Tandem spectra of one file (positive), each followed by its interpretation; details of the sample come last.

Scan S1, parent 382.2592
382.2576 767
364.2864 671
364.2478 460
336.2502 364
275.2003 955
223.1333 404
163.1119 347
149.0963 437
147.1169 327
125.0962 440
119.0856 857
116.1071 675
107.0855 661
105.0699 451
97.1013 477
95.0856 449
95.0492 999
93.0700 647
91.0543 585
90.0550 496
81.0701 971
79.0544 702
Tentative composition C21H36NO5+. Confidence 0.70. Eluted at 568 s.
Peaks:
  382.2576 C21H36NO5+ precursor
  364.2478 C21H34NO4+ loss of H2O
  275.2003 C18H27O2+ loss of C3H9NO3
  223.1333 C13H19O3+ loss of C8H17NO2
  163.1119 C11H15O+
  149.0963 C10H13O+
  147.1169 C11H15+
  125.0962 C8H13O+
  119.0856 C9H11+
  116.1071 C6H14NO+
  107.0855 C8H11+
  105.0699 C8H9+
  97.1013 C7H13+
  95.0856 C7H11+
  95.0492 C6H7O+
  93.0700 C7H9+
  91.0543 C7H7+
  90.0550 C3H8NO2+
  81.0701 C6H9+
  79.0544 C6H7+

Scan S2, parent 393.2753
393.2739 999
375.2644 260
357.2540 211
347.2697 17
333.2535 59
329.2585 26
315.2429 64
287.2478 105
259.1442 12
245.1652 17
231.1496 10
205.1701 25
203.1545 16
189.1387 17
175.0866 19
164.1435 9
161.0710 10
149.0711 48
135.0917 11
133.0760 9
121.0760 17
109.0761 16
Tentative composition C22H37N2O4+. Confidence 0.70. Eluted at 562 s.
Peaks:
  393.2739 C22H37N2O4+ precursor
  375.2644 C22H35N2O3+ loss of H2O
  357.2540 C22H33N2O2+ loss of 2 H2O
  347.2697 C21H35N2O2+ loss of CH2O2
  333.2535 C20H33N2O2+ loss of C2H4O2
  329.2585 C21H33N2O+ loss of CH2O2 + H2O
  315.2429 C20H31N2O+ loss of C2H6O3
  287.2478 C19H31N2+ loss of C3H6O4
  245.1652 C15H21N2O+ loss of C7H16O3
  205.1701 C13H21N2+ loss of C9H16O4
  203.1545 C13H19N2+ loss of C9H18O4
  189.1387 C12H17N2+
  175.0866 C10H11N2O+
  161.0710 C9H9N2O+
  149.0711 C8H9N2O+
  135.0917 C8H11N2+
  121.0760 C7H9N2+
  109.0761 C6H9N2+

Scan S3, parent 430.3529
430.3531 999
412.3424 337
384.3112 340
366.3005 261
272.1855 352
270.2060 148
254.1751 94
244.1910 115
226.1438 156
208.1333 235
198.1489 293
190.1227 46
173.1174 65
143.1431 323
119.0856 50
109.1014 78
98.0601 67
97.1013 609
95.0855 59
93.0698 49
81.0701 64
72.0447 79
Likely formula C24H47NO5 ([M+H]+, ion C24H48NO5+). Confidence 0.86. Eluted at 592 s.
Peaks:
  430.3531 C24H48NO5+ precursor
  412.3424 C24H46NO4+ loss of H2O
  384.3112 C22H42NO4+ loss of C2H6O
  366.3005 C22H40NO3+ loss of C2H8O2
  272.1855 C14H26NO4+ loss of C10H22O
  270.2060 C15H28NO3+ loss of C9H20O2
  244.1910 C13H26NO3+ loss of C11H22O2
  226.1438 C12H20NO3+
  208.1333 C12H18NO2+
  198.1489 C11H20NO2+
  190.1227 C12H16NO+
  173.1174 C9H17O3+
  143.1431 C9H19O+
  119.0856 C9H11+
  109.1014 C8H13+
  98.0601 C5H8NO+
  97.1013 C7H13+
  95.0855 C7H11+
  93.0698 C7H9+
  81.0701 C6H9+
  72.0447 C3H6NO+

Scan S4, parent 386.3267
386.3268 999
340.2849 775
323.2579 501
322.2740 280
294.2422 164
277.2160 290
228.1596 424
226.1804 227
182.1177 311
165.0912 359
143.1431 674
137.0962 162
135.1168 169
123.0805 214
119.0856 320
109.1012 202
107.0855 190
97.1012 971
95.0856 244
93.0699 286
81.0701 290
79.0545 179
Ion formula C22H44NO4+; adduct and structure open. Confidence 0.90. Eluted at 591 s.
Peaks:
  386.3268 C22H44NO4+ precursor
  340.2849 C20H38NO3+ loss of C2H6O
  323.2579 C20H35O3+ loss of C2H9NO
  322.2740 C20H36NO2+ loss of C2H8O2
  228.1596 C12H22NO3+ loss of C10H22O
  226.1804 C13H24NO2+ loss of C9H20O2
  182.1177 C10H16NO2+
  165.0912 C10H13O2+
  143.1431 C9H19O+
  137.0962 C9H13O+
  135.1168 C10H15+
  123.0805 C8H11O+
  119.0856 C9H11+
  109.1012 C8H13+
  107.0855 C8H11+
  97.1012 C7H13+
  95.0856 C7H11+
  93.0699 C7H9+
  81.0701 C6H9+
  79.0545 C6H7+

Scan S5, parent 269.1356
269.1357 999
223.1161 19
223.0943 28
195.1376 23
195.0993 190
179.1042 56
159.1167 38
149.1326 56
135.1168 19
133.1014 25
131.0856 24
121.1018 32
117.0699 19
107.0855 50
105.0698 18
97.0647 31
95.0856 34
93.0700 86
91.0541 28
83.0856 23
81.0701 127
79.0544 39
Likely formula C12H22O5 ([M+Na]+, ion C12H22NaO5+). Confidence 0.96. Eluted at 589 s.
Peaks:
  269.1357 C12H22NaO5+ precursor
  223.0943 C10H16NaO4+ loss of C2H6O
  195.1376 C12H19O2+ loss of H3NaO3
  195.0993 C9H16NaO3+ loss of C3H6O2
  179.1042 C9H16NaO2+ loss of C3H6O3
  149.1326 C11H17+ loss of CH5NaO5
  135.1168 C10H15+ loss of C2H7NaO5
  133.1014 C10H13+ loss of C2H9NaO5
  131.0856 C10H11+ loss of C2H11NaO5
  121.1018 C9H13+ loss of C3H9NaO5
  117.0699 C9H9+ loss of C3H13NaO5
  107.0855 C8H11+ loss of C4H11NaO5
  105.0698 C8H9+ loss of C4H13NaO5
  97.0647 C6H9O+ loss of C6H13NaO4
  95.0856 C7H11+ loss of C5H11NaO5
  93.0700 C7H9+ loss of C5H13NaO5
  91.0541 C7H7+ loss of C5H15NaO5
  83.0856 C6H11+ loss of C6H11NaO5
  81.0701 C6H9+ loss of C6H13NaO5
  79.0544 C6H7+ loss of C6H15NaO5

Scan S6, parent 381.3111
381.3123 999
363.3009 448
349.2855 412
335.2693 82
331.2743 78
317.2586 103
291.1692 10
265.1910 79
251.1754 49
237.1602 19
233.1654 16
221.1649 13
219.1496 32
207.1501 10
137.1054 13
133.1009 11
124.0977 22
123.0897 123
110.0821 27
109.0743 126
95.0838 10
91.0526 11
Ion formula C22H41N2O3+; adduct and structure open. Confidence 0.94. Eluted at 563 s.
Peaks:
  381.3123 C22H41N2O3+ precursor
  363.3009 C22H39N2O2+ loss of H2O
  349.2855 C21H37N2O2+ loss of CH4O
  335.2693 C20H35N2O2+ loss of C2H6O
  331.2743 C21H35N2O+ loss of CH6O2
  317.2586 C20H33N2O+ loss of C2H8O2
  265.1910 C15H25N2O2+ loss of C7H16O
  251.1754 C14H23N2O2+ loss of C8H18O
  237.1602 C13H21N2O2+ loss of C9H20O

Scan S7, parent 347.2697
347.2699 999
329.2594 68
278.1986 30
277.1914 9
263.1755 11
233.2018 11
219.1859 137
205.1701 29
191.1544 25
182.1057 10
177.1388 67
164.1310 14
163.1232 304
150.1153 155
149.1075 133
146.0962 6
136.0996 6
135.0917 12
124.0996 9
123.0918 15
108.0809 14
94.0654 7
Likely formula C21H34N2O2 ([M+H]+, ion C21H35N2O2+). Confidence 0.71. Eluted at 558 s.
Peaks:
  347.2699 C21H35N2O2+ precursor
  329.2594 C21H33N2O+ loss of H2O
  219.1859 C14H23N2+ loss of C7H12O2
  205.1701 C13H21N2+ loss of C8H14O2
  191.1544 C12H19N2+ loss of C9H16O2
  177.1388 C11H17N2+ loss of C10H18O2
  163.1232 C10H15N2+ loss of C11H20O2
  150.1153 C9H14N2+•
  149.1075 C9H13N2+ loss of C12H22O2
  123.0918 C7H11N2+
  108.0809 C7H10N+

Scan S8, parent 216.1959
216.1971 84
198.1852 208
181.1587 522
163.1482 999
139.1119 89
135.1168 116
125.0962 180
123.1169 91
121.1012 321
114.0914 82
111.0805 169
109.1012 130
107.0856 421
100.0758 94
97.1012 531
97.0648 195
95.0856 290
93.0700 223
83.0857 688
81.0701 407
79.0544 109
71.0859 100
Ion formula C12H26NO2+; adduct and structure open. Confidence 1.00. Eluted at 584 s.
Peaks:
  216.1971 C12H26NO2+ precursor
  198.1852 C12H24NO+ loss of H2O
  181.1587 C12H21O+ loss of H2O + NH3
  163.1482 C12H19+ loss of 2 H2O + NH3
  139.1119 C9H15O+ loss of C3H11NO
  135.1168 C10H15+ loss of C2H11NO2
  123.1169 C9H15+ loss of C3H11NO2
  121.1012 C9H13+ loss of C3H13NO2
  114.0914 C6H12NO+ loss of C6H14O
  111.0805 C7H11O+ loss of C5H15NO
  109.1012 C8H13+ loss of C4H13NO2
  107.0856 C8H11+ loss of C4H15NO2
  100.0758 C5H10NO+ loss of C7H16O
  97.1012 C7H13+ loss of C5H13NO2
  97.0648 C6H9O+ loss of C6H17NO
  95.0856 C7H11+ loss of C5H15NO2
  93.0700 C7H9+ loss of C5H17NO2
  83.0857 C6H11+ loss of C6H15NO2
  81.0701 C6H9+ loss of C6H17NO2
  79.0544 C6H7+ loss of C6H19NO2
  71.0859 C5H11+ loss of C7H15NO2

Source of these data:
Source: Solanum lycopersicum
Instrument: Q Exactive
Method: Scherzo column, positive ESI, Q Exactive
Time: 1 days post planting
Material: Seedling
Extract: methanol-water (1:1)
Dataset: Tomato Endophyte Positive Mode
Tags: Tomato, Endophyte
